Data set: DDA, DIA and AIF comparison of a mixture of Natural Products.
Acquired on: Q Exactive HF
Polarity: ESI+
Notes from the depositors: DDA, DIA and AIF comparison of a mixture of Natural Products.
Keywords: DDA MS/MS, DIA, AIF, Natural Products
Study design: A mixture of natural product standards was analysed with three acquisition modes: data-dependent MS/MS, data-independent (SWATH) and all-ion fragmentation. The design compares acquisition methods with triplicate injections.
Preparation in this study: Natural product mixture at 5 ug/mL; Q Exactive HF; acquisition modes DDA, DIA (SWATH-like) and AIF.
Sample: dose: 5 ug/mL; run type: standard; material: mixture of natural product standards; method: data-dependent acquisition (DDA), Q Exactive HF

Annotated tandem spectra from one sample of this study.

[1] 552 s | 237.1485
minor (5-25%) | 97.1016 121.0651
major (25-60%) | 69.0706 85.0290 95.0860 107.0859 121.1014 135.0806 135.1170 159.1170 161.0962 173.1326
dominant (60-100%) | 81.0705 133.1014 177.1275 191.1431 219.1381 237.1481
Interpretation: Level 3: related to the [M+H-2H2O]+ ion of Dihydroartemisinin, CC1CCC2C(C)C(O)OC3OC4(C)CCC1C32OO4, with -C (-12.0000 Da). That gives C14H21O3+. Treat the relationship as a lead only.
Assigned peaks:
- 69.0706 C5H9+
- 81.0705 C6H9+
- 95.0860 C7H11+
- 107.0859 C8H11+
- 121.0651 C8H9O+
- 121.1014 C9H13+
- 133.1014 C10H13+
- 135.0806 C9H11O+
- 135.1170 C10H15+
- 159.1170 C12H15+ (loss of C2H6O3)
- 161.0962 C11H13O+ (loss of C3H8O2)
- 173.1326 C13H17+ (loss of CH2O2 + H2O)
- 177.1275 C12H17O+ (loss of C2H4O2)
- 191.1431 C13H19O+ (loss of CH2O2)
- 219.1381 C14H19O2+ (loss of H2O)
- 237.1481 C14H21O3+ (precursor)

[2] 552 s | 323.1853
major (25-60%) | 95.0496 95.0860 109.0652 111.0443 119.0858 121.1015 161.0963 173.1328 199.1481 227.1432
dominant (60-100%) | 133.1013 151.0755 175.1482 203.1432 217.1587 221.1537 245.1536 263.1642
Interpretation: C18H27O5+; most likely C18H26O5 as [M+H]+. No structure assigned.
Assigned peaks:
- 95.0496 C6H7O+
- 95.0860 C7H11+
- 109.0652 C7H9O+
- 111.0443 C6H7O2+
- 119.0858 C9H11+
- 121.1015 C9H13+
- 133.1013 C10H13+
- 151.0755 C9H11O2+
- 161.0963 C11H13O+
- 173.1328 C13H17+
- 175.1482 C13H19+
- 199.1481 C15H19+
- 203.1432 C14H19O+
- 217.1587 C15H21O+
- 221.1537 C14H21O2+
- 227.1432 C16H19O+ (loss of C2H8O4)
- 245.1536 C16H21O2+ (loss of C2H6O3)
- 263.1642 C16H23O3+ (loss of C2H4O2)
Ranked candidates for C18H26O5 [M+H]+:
- CC(=O)OC1C=C(C)C2(COC(=O)O2)C2(C)CCCC(C)(C)C12 (9%)
- CC(=O)OC1C(=O)C2C(C)(C)CCCC2(C)C2CC(=O)OC12C (in silico) (8%)
- none of these (83%)

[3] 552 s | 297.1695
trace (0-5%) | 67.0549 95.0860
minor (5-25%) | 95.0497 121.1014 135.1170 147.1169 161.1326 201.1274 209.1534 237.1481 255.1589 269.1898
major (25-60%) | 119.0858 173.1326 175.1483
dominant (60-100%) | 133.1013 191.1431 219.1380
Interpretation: Composition C16H25O5+; not identified further.
Assigned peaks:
- 67.0549 C5H7+
- 95.0497 C6H7O+
- 95.0860 C7H11+
- 119.0858 C9H11+
- 121.1014 C9H13+
- 133.1013 C10H13+
- 135.1170 C10H15+
- 147.1169 C11H15+
- 161.1326 C12H17+
- 173.1326 C13H17+
- 175.1483 C13H19+
- 191.1431 C13H19O+
- 201.1274 C14H17O+ (loss of C2H8O4)
- 209.1534 C13H21O2+ (loss of C3H4O3)
- 219.1380 C14H19O2+ (loss of C2H6O3)
- 237.1481 C14H21O3+ (loss of C2H4O2)
- 255.1589 C14H23O4+ (loss of C2H2O)

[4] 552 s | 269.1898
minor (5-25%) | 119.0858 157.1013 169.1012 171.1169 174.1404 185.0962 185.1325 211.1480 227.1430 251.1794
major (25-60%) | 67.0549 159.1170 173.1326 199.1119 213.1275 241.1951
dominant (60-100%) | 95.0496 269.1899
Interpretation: Composition C19H25O+; not identified further.
Assigned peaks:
- 67.0549 C5H7+
- 95.0496 C6H7O+
- 119.0858 C9H11+
- 157.1013 C12H13+
- 159.1170 C12H15+
- 169.1012 C13H13+
- 171.1169 C13H15+ (loss of C6H10O)
- 173.1326 C13H17+ (loss of C6H8O)
- 174.1404 C13H18+•
- 185.0962 C13H13O+ (loss of C6H12)
- 185.1325 C14H17+ (loss of C5H8O)
- 199.1119 C14H15O+ (loss of C5H10)
- 211.1480 C16H19+ (loss of C3H6O)
- 213.1275 C15H17O+ (loss of C4H8)
- 227.1430 C16H19O+ (loss of C3H6)
- 241.1951 C18H25+ (loss of CO)
- 251.1794 C19H23+ (loss of H2O)
- 269.1899 C19H25O+ (precursor)

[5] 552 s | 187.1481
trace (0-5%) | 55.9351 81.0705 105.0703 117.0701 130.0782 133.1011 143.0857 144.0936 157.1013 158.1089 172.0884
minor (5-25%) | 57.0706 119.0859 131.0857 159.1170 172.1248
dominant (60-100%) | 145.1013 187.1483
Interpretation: Composition C14H19+; not identified further.
Assigned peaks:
- 57.0706 C4H9+
- 119.0859 C9H11+ (loss of C5H8)
- 131.0857 C10H11+ (loss of C4H8)
- 145.1013 C11H13+ (loss of C3H6)
- 159.1170 C12H15+ (loss of C2H4)
- 187.1483 C14H19+ (precursor)

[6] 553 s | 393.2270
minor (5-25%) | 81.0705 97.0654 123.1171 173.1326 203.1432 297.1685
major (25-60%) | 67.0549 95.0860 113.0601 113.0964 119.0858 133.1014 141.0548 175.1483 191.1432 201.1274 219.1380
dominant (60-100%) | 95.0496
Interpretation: [M+H-H2O]+ of Forskolin (C22H34O7); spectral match. C=CC1(C)CC(=O)C2(O)C(C)(O1)C(OC(C)=O)C(O)C1C(C)(C)CCC(O)C12C A positional isomer or stereoisomer could give the same spectrum. Class: Lipids and lipid-like molecules / Prenol lipids.
Assigned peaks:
- 67.0549 C5H7+
- 81.0705 C6H9+
- 95.0496 C6H7O+
- 95.0860 C7H11+
- 97.0654 C6H9O+
- 113.0601 C6H9O2+
- 113.0964 C7H13O+
- 119.0858 C9H11+
- 123.1171 C9H15+
- 133.1014 C10H13+
- 141.0548 C7H9O3+
- 173.1326 C13H17+
- 175.1483 C13H19+
- 191.1432 C13H19O+
- 201.1274 C14H17O+
- 203.1432 C14H19O+
- 219.1380 C14H19O2+

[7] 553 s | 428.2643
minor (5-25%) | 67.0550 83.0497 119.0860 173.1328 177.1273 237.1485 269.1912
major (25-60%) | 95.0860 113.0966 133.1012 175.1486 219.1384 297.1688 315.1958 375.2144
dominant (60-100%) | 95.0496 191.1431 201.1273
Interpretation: Neutral formula C22H34O7 ([M+NH4]+); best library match Forskolin, SMILES C=CC1(C)CC(=O)C2(O)C(C)(O1)C(OC(C)=O)C(O)C1C(C)(C)CCC(O)C12C.
Assigned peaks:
- 67.0550 C5H7+
- 83.0497 C5H7O+
- 95.0496 C6H7O+
- 95.0860 C7H11+
- 113.0966 C7H13O+
- 119.0860 C9H11+
- 133.1012 C10H13+
- 173.1328 C13H17+
- 175.1486 C13H19+
- 177.1273 C12H17O+
- 191.1431 C13H19O+
- 201.1273 C14H17O+
- 219.1384 C14H19O2+
- 237.1485 C14H21O3+
- 269.1912 C19H25O+
- 315.1958 C20H27O3+

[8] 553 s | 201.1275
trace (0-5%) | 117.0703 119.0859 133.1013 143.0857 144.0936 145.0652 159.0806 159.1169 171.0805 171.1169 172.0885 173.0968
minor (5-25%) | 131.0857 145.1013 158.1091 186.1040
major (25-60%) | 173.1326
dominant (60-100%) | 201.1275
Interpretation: Composition C14H17O+; not identified further. May be an in-source fragment.
Assigned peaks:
- 117.0703 C9H9+ (loss of C5H8O)
- 119.0859 C9H11+ (loss of C5H6O)
- 131.0857 C10H11+ (loss of C4H6O)
- 133.1013 C10H13+ (loss of C4H4O)
- 143.0857 C11H11+ (loss of C3H6O)
- 145.0652 C10H9O+ (loss of C4H8)
- 145.1013 C11H13+ (loss of C3H4O)
- 158.1091 C12H14+•
- 159.0806 C11H11O+ (loss of C3H6)
- 159.1169 C12H15+ (loss of C2H2O)
- 171.0805 C12H11O+ (loss of C2H6)
- 173.0968 C12H13O+ (loss of C2H4)
- 173.1326 C13H17+ (loss of CO)
- 186.1040 C13H14O+•
- 201.1275 C14H17O+ (precursor)

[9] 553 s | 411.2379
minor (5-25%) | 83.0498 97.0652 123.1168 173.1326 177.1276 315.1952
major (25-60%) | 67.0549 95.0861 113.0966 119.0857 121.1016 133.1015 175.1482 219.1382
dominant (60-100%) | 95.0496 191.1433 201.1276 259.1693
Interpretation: C22H35O7+; most likely C22H34O7 as [M+H]+. No structure assigned. Likely class: Prenol lipids.
Assigned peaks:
- 67.0549 C5H7+
- 83.0498 C5H7O+
- 95.0496 C6H7O+
- 95.0861 C7H11+
- 97.0652 C6H9O+
- 113.0966 C7H13O+
- 119.0857 C9H11+
- 121.1016 C9H13+
- 123.1168 C9H15+
- 133.1015 C10H13+
- 173.1326 C13H17+
- 175.1482 C13H19+
- 177.1276 C12H17O+
- 191.1433 C13H19O+
- 201.1276 C14H17O+
- 219.1382 C14H19O2+
- 259.1693 C17H23O2+
- 315.1952 C20H27O3+ (loss of C2H8O4)
Ranked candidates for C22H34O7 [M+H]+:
- Forskolin, C=CC1(C)CC(=O)C2(O)C(C)(O1)C(OC(C)=O)C(O)C1C(C)(C)CCC(O)C12C (15%)
- C=CC1(C)CC(=O)C2(O)C(O1)C(OC(=O)CC)C(O)C1C(C)(C)CCC(O)C12C (11%)
- Isoforskolin, C=CC1(C)CC(=O)C2(O)C(C)(O1)C(O)C(OC(C)=O)C1C(C)(C)CCC(O)C12C (10%)
- C=CC1(C)CC(=O)C2(O)C3(C)C(O)CCC(C)(C)C3C(O)C(O)(C(C)=O)C2(C)O1 (8%)
- C=CC1(C)CC(=O)C2(O)C(C)(CC(O)C3C(C)(C)CCC(O)(OC(C)=O)C32C)O1 (4%)
- none of these (52%)

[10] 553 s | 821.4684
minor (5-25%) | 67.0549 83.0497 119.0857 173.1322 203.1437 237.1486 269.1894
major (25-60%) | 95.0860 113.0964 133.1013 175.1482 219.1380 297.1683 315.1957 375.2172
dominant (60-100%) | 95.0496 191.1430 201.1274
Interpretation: Composition C44H69O14+; not identified further. Likely class: Prenol lipids.
Assigned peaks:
- 67.0549 C5H7+
- 83.0497 C5H7O+
- 95.0496 C6H7O+
- 95.0860 C7H11+
- 113.0964 C7H13O+
- 119.0857 C9H11+
- 133.1013 C10H13+
- 173.1322 C13H17+
- 175.1482 C13H19+
- 191.1430 C13H19O+
- 201.1274 C14H17O+
- 203.1437 C14H19O+
- 219.1380 C14H19O2+
- 237.1486 C14H21O3+
- 315.1957 C20H27O3+
- 375.2172 C22H31O5+
Ranked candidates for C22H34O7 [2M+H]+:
- Forskolin, C=CC1(C)CC(=O)C2(O)C(C)(O1)C(OC(C)=O)C(O)C1C(C)(C)CCC(O)C12C (30%)
- Isoforskolin, C=CC1(C)CC(=O)C2(O)C(C)(O1)C(O)C(OC(C)=O)C1C(C)(C)CCC(O)C12C (19%)
- C=CC1(C)CC(=O)C2(O1)C(C)(O)C(OC(C)=O)C(O)C1C(C)(C)CCC(O)C12C (5%)
- none of these (46%)

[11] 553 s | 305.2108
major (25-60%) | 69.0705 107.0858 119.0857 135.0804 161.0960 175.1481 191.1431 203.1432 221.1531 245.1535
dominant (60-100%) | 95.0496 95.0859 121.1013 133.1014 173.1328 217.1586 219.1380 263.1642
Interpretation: Composition C19H29O3+; not identified further.
Assigned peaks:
- 69.0705 C5H9+
- 95.0496 C6H7O+
- 95.0859 C7H11+
- 107.0858 C8H11+
- 119.0857 C9H11+
- 121.1013 C9H13+
- 133.1014 C10H13+
- 135.0804 C9H11O+
- 161.0960 C11H13O+
- 173.1328 C13H17+
- 175.1481 C13H19+
- 191.1431 C13H19O+
- 203.1432 C14H19O+
- 217.1586 C15H21O+ (loss of C4H8O2)
- 219.1380 C14H19O2+ (loss of C5H10O)
- 221.1531 C14H21O2+ (loss of C5H8O)
- 245.1535 C16H21O2+ (loss of C3H8O)
- 263.1642 C16H23O3+ (loss of C3H6)

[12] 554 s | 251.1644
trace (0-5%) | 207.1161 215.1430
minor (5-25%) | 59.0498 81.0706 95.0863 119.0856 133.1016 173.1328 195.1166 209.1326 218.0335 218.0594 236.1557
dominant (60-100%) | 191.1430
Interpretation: Composition C15H23O3+; not identified further.
Assigned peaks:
- 59.0498 C3H7O+
- 81.0706 C6H9+
- 95.0863 C7H11+
- 119.0856 C9H11+
- 133.1016 C10H13+
- 173.1328 C13H17+ (loss of C2H6O3)
- 191.1430 C13H19O+ (loss of C2H4O2)

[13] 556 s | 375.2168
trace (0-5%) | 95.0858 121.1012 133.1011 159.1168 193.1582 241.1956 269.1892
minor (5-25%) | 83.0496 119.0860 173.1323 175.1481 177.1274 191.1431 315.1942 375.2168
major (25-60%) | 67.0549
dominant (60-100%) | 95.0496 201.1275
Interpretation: Composition C22H31O5+; not identified further.
Assigned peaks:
- 67.0549 C5H7+
- 83.0496 C5H7O+
- 95.0496 C6H7O+
- 119.0860 C9H11+
- 133.1011 C10H13+
- 173.1323 C13H17+
- 175.1481 C13H19+
- 177.1274 C12H17O+
- 191.1431 C13H19O+
- 201.1275 C14H17O+
- 241.1956 C18H25+
- 375.2168 C22H31O5+ (precursor)

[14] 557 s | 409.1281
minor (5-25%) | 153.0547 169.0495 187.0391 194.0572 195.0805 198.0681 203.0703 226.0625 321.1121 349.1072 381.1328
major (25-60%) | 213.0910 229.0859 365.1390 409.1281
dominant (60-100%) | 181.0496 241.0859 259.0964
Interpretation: Composition C23H21O7+; not identified further.
Assigned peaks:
- 153.0547 C8H9O3+
- 169.0495 C8H9O4+
- 181.0496 C9H9O4+
- 187.0391 C11H7O3+
- 194.0572 C10H10O4+•
- 195.0805 C14H11O+
- 203.0703 C12H11O3+
- 213.0910 C14H13O2+
- 229.0859 C14H13O3+
- 241.0859 C15H13O3+
- 259.0964 C15H15O4+
- 321.1121 C20H17O4+ (loss of C3H4O3)
- 349.1072 C21H17O5+ (loss of C2H4O2)
- 365.1390 C22H21O5+ (loss of CO2)
- 381.1328 C22H21O6+ (loss of CO)
- 409.1281 C23H21O7+ (precursor)

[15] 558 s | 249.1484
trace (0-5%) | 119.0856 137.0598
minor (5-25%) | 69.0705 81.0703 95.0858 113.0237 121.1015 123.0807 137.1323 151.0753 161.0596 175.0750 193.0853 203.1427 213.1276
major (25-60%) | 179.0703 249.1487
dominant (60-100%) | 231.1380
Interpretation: C15H21O3+; most likely C15H20O3 as [M+H]+. No structure assigned.
Assigned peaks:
- 69.0705 C5H9+
- 81.0703 C6H9+
- 95.0858 C7H11+
- 113.0237 C5H5O3+
- 119.0856 C9H11+
- 121.1015 C9H13+
- 123.0807 C8H11O+
- 137.0598 C8H9O2+
- 137.1323 C10H17+
- 151.0753 C9H11O2+ (loss of C6H10O)
- 161.0596 C10H9O2+ (loss of C5H12O)
- 175.0750 C11H11O2+ (loss of C4H10O)
- 179.0703 C10H11O3+ (loss of C5H10)
- 203.1427 C14H19O+ (loss of CH2O2)
- 213.1276 C15H17O+ (loss of 2 H2O)
- 231.1380 C15H19O2+ (loss of H2O)
- 249.1487 C15H21O3+ (precursor)

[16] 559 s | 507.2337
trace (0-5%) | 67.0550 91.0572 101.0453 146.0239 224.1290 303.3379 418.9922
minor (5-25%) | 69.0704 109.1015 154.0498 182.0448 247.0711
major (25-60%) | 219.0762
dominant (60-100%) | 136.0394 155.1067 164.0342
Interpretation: C25H35N2O9+; most likely C25H34N2O9 as [M+H]+. No structure assigned. Likely class: Benzene and substituted derivatives.
Assigned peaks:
- 69.0704 C5H9+
- 109.1015 C8H13+
- 136.0394 C7H6NO2+
- 154.0498 C7H8NO3+
- 155.1067 C9H15O2+
- 164.0342 C8H6NO3+
- 182.0448 C8H8NO4+
- 219.0762 C11H11N2O3+
- 247.0711 C12H11N2O4+
Ranked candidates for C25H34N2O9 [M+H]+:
- Antimycin A4a, CCCCC1C(=O)OC(C)C(NC(=O)c2cccc(NC=O)c2O)C(=O)OC(C)C1OC(=O)C(C)C (13%)
- Antimycin A4, CCCCC1C(=O)OC(C)C(NC(=O)c2cccc(NC=O)c2O)C(=O)OC(C)C1OC(=O)CCC (11%)
- none of these (76%)

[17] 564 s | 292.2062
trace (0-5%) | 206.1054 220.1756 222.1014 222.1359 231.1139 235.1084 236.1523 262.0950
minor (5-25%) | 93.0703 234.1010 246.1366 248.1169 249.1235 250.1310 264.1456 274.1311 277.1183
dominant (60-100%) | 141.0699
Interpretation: Composition C21H26N+; not identified further. Likely class: Naphthalenes.
Assigned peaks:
- 93.0703 C7H9+
- 141.0699 C11H9+

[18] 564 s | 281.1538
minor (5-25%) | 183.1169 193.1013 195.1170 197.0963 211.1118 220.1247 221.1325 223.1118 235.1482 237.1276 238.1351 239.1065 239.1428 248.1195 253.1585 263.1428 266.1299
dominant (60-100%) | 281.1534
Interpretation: Composition C19H21O2+; not identified further.
Assigned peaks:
- 183.1169 C14H15+ (loss of C5H6O2)
- 193.1013 C15H13+ (loss of C4H8O2)
- 195.1170 C15H15+ (loss of C4H6O2)
- 197.0963 C14H13O+ (loss of C5H8O)
- 211.1118 C15H15O+ (loss of C4H6O)
- 220.1247 C17H16+•
- 221.1325 C17H17+ (loss of C2H4O2)
- 223.1118 C16H15O+ (loss of C3H6O)
- 235.1482 C18H19+ (loss of CH2O2)
- 237.1276 C17H17O+ (loss of C2H4O)
- 238.1351 C17H18O+•
- 239.1065 C16H15O2+ (loss of C3H6)
- 239.1428 C17H19O+ (loss of C2H2O)
- 248.1195 C18H16O+•
- 253.1585 C18H21O+ (loss of CO)
- 263.1428 C19H19O+ (loss of H2O)
- 266.1299 C18H18O2+•
- 281.1534 C19H21O2+ (precursor)

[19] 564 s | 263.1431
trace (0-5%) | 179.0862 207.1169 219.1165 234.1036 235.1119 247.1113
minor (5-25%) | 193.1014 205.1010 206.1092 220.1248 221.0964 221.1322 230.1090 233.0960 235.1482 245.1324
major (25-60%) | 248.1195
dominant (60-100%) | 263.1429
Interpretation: Composition C19H19O+; not identified further.
Assigned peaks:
- 179.0862 C14H11+ (loss of C5H8O)
- 193.1014 C15H13+ (loss of C4H6O)
- 205.1010 C16H13+ (loss of C3H6O)
- 206.1092 C16H14+•
- 207.1169 C16H15+ (loss of C3H4O)
- 219.1165 C17H15+ (loss of C2H4O)
- 220.1248 C17H16+•
- 221.0964 C16H13O+ (loss of C3H6)
- 221.1322 C17H17+ (loss of C2H2O)
- 230.1090 C18H14+•
- 233.0960 C17H13O+ (loss of C2H6)
- 234.1036 C17H14O+•
- 235.1119 C17H15O+ (loss of C2H4)
- 235.1482 C18H19+ (loss of CO)
- 245.1324 C19H17+ (loss of H2O)
- 247.1113 C18H15O+ (loss of CH4)
- 248.1195 C18H16O+•
- 263.1429 C19H19O+ (precursor)

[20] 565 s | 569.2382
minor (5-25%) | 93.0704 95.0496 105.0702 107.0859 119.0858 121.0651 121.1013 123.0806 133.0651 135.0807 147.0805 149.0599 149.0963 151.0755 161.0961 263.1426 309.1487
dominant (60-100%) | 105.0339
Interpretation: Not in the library, but it fragments like Baccatin III (CC(=O)OC1=C2C(C)C(O)CC(O)(C(OC(=O)c3ccccc3)C3C4(OC(C)=O)COC4CC(O)C3(C)C1=O)C2(C)C) offset by -18.0106 = -H2O. Ion formula C31H37O10+. Likely change: water lost: an anhydro form, or an in-source dehydration ion of the same compound. Treat the relationship as a lead only.
Assigned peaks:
- 93.0704 C7H9+
- 95.0496 C6H7O+
- 105.0339 C7H5O+
- 105.0702 C8H9+
- 107.0859 C8H11+
- 119.0858 C9H11+
- 121.0651 C8H9O+
- 121.1013 C9H13+
- 123.0806 C8H11O+
- 133.0651 C9H9O+
- 135.0807 C9H11O+
- 147.0805 C10H11O+
- 149.0599 C9H9O2+
- 149.0963 C10H13O+
- 151.0755 C9H11O2+
- 161.0961 C11H13O+
- 263.1426 C19H19O+
- 309.1487 C20H21O3+

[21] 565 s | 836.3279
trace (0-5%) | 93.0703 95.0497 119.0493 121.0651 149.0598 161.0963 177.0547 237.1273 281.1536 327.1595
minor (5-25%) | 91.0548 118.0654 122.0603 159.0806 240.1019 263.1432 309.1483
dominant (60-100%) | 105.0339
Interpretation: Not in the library, but it fragments like Taxol (CC(=O)OC1=C2C(C)C(OC(=O)C(O)C(NC(=O)c3ccccc3)c3ccccc3)CC(O)(C(OC(=O)c3ccccc3)C3C4(OC(C)=O)COC4CC(O)C3(C)C1=O)C2(C)C) offset by -18.0106 = -H2O. Ion formula C47H50NO13+. Most simply water lost: an anhydro form, or an in-source dehydration ion of the same compound, position undetermined. The formula is firmer than the structure.
Assigned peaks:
- 91.0548 C7H7+
- 93.0703 C7H9+
- 95.0497 C6H7O+
- 105.0339 C7H5O+
- 118.0654 C8H8N+
- 119.0493 C8H7O+
- 121.0651 C8H9O+
- 122.0603 C7H8NO+
- 149.0598 C9H9O2+
- 159.0806 C11H11O+
- 161.0963 C11H13O+
- 177.0547 C10H9O3+
- 237.1273 C17H17O+
- 240.1019 C15H14NO2+
- 263.1432 C19H19O+
- 281.1536 C19H21O2+
- 309.1483 C20H21O3+
- 327.1595 C20H23O4+

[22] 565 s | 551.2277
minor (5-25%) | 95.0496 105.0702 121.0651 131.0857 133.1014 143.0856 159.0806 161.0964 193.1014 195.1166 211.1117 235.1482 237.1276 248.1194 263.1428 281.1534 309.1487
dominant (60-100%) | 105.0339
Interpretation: Composition C31H35O9+; not identified further.
Assigned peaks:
- 95.0496 C6H7O+
- 105.0339 C7H5O+
- 105.0702 C8H9+
- 121.0651 C8H9O+
- 131.0857 C10H11+
- 133.1014 C10H13+
- 143.0856 C11H11+
- 159.0806 C11H11O+
- 161.0964 C11H13O+
- 193.1014 C15H13+
- 195.1166 C15H15+
- 211.1117 C15H15O+
- 235.1482 C18H19+
- 237.1276 C17H17O+
- 263.1428 C19H19O+
- 281.1534 C19H21O2+
- 309.1487 C20H21O3+
Ranked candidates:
- Baccatin III, CC(=O)OC1C(=O)C2(C)C(O)CC3OCC3(OC(C)=O)C2C(OC(=O)c2ccccc2)C2(O)CC(O)C(C)=C1C2(C)C as [M+H-2H2O]+ (30%)
- CC(=O)OC1C(=O)C2(C)C=CC3OCC3(OC(C)=O)C2C(OC(=O)c2ccccc2)C2(O)CC(O)C(C)=C1C2(C)C as [M+H-H2O]+ (7%)
- none of these (63%)

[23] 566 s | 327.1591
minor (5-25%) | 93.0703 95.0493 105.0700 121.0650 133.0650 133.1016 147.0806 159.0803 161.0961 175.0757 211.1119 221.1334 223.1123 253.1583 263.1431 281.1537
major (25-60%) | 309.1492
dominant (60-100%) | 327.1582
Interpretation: Composition C20H23O4+; not identified further.
Assigned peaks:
- 93.0703 C7H9+
- 95.0493 C6H7O+
- 105.0700 C8H9+
- 121.0650 C8H9O+
- 133.0650 C9H9O+
- 133.1016 C10H13+
- 147.0806 C10H11O+
- 159.0803 C11H11O+
- 161.0961 C11H13O+
- 175.0757 C11H11O2+
- 211.1119 C15H15O+
- 221.1334 C17H17+
- 223.1123 C16H15O+
- 253.1583 C18H21O+ (loss of C2H2O3)
- 263.1431 C19H19O+ (loss of CH2O2 + H2O)
- 281.1537 C19H21O2+ (loss of CH2O2)
- 309.1492 C20H21O3+ (loss of H2O)
- 327.1582 C20H23O4+ (precursor)

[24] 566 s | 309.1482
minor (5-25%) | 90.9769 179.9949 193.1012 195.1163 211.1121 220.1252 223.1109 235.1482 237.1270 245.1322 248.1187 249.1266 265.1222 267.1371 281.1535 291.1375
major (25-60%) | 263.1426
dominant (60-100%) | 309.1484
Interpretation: Composition C20H21O3+; not identified further.
Assigned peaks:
- 193.1012 C15H13+
- 195.1163 C15H15+
- 211.1121 C15H15O+ (loss of C5H6O2)
- 220.1252 C17H16+•
- 235.1482 C18H19+ (loss of C2H2O3)
- 237.1270 C17H17O+ (loss of C3H4O2)
- 245.1322 C19H17+ (loss of CH2O2 + H2O)
- 263.1426 C19H19O+ (loss of CH2O2)
- 265.1222 C18H17O2+ (loss of C2H4O)
- 281.1535 C19H21O2+ (loss of CO)
- 309.1484 C20H21O3+ (precursor)

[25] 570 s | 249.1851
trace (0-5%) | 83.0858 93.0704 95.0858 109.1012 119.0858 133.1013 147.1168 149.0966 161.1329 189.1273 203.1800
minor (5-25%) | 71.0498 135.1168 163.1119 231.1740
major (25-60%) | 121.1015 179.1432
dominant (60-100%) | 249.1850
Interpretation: Composition C16H25O2+; not identified further.
Assigned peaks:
- 71.0498 C4H7O+
- 83.0858 C6H11+
- 93.0704 C7H9+
- 95.0858 C7H11+
- 109.1012 C8H13+
- 119.0858 C9H11+
- 121.1015 C9H13+
- 133.1013 C10H13+
- 135.1168 C10H15+
- 147.1168 C11H15+
- 149.0966 C10H13O+
- 161.1329 C12H17+ (loss of C4H8O2)
- 163.1119 C11H15O+ (loss of C5H10O)
- 179.1432 C12H19O+ (loss of C4H6O)
- 189.1273 C13H17O+ (loss of C3H8O)
- 203.1800 C15H23+ (loss of CH2O2)
- 231.1740 C16H23O+ (loss of H2O)
- 249.1850 C16H25O2+ (precursor)

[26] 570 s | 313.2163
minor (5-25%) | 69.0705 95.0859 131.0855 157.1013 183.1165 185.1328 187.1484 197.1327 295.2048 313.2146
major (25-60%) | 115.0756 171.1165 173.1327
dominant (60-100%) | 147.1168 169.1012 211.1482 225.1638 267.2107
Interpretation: Composition C21H29O2+; not identified further. Likely class: Prenol lipids.
Assigned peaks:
- 69.0705 C5H9+
- 95.0859 C7H11+
- 115.0756 C6H11O2+
- 131.0855 C10H11+
- 147.1168 C11H15+
- 157.1013 C12H13+
- 169.1012 C13H13+
- 171.1165 C13H15+
- 173.1327 C13H17+
- 183.1165 C14H15+
- 185.1328 C14H17+
- 187.1484 C14H19+
- 197.1327 C15H17+
- 211.1482 C16H19+
- 225.1638 C17H21+ (loss of C4H8O2)
- 267.2107 C20H27+ (loss of CH2O2)
- 313.2146 C21H29O2+ (precursor)

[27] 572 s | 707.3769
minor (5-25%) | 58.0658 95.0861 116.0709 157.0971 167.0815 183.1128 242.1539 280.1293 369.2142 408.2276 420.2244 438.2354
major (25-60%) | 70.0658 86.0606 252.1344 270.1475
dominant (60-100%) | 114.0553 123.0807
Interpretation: C37H51N6O8+; most likely C37H50N6O8 as [M+H]+. No structure assigned. Likely class: Peptidomimetics.
Assigned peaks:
- 58.0658 C3H8N+
- 70.0658 C4H8N+
- 86.0606 C4H8NO+
- 95.0861 C7H11+
- 114.0553 C5H8NO2+
- 116.0709 C5H10NO2+
- 123.0807 C8H11O+
- 157.0971 C7H13N2O2+
- 167.0815 C8H11N2O2+
- 183.1128 C9H15N2O2+
- 242.1539 C16H20NO+
- 252.1344 C12H18N3O3+
- 280.1293 C13H18N3O4+
- 369.2142 C17H29N4O5+
- 420.2244 C20H30N5O5+
- 438.2354 C20H32N5O6+
Ranked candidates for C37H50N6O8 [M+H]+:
- CCCC=CC=CC(=O)NC(Cc1ccccc1)C(=O)NC1COC(=O)C2CCCN2C(=O)C(C)NC(=O)C(C)N(C)C(=O)C2CCCN2C1=O (in silico) (19%)
- none of these (81%)

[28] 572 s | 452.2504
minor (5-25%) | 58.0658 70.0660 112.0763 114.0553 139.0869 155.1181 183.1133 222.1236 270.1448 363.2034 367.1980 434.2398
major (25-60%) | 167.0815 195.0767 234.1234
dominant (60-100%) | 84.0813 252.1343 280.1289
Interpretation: Composition C21H34N5O6+; not identified further.
Assigned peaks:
- 58.0658 C3H8N+
- 70.0660 C4H8N+
- 84.0813 C5H10N+
- 112.0763 C6H10NO+
- 114.0553 C5H8NO2+
- 139.0869 C7H11N2O+
- 155.1181 C8H15N2O+
- 167.0815 C8H11N2O2+
- 183.1133 C9H15N2O2+
- 195.0767 C9H11N2O3+
- 222.1236 C11H16N3O2+
- 234.1234 C12H16N3O2+
- 252.1343 C12H18N3O3+
- 270.1448 C12H20N3O4+
- 280.1289 C13H18N3O4+
- 363.2034 C18H27N4O4+ (loss of C3H7NO2)
- 367.1980 C17H27N4O5+ (loss of C4H7NO)
- 434.2398 C21H32N5O5+ (loss of H2O)

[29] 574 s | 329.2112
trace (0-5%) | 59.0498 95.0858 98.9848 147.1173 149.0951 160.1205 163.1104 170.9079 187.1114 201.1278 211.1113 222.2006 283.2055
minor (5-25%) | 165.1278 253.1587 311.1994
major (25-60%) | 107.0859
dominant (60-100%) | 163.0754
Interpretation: Composition C21H29O3+; not identified further.
Assigned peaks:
- 107.0859 C8H11+
- 163.0754 C10H11O2+
- 165.1278 C11H17O+
- 253.1587 C18H21O+ (loss of C3H8O2)
- 283.2055 C20H27O+ (loss of CH2O2)
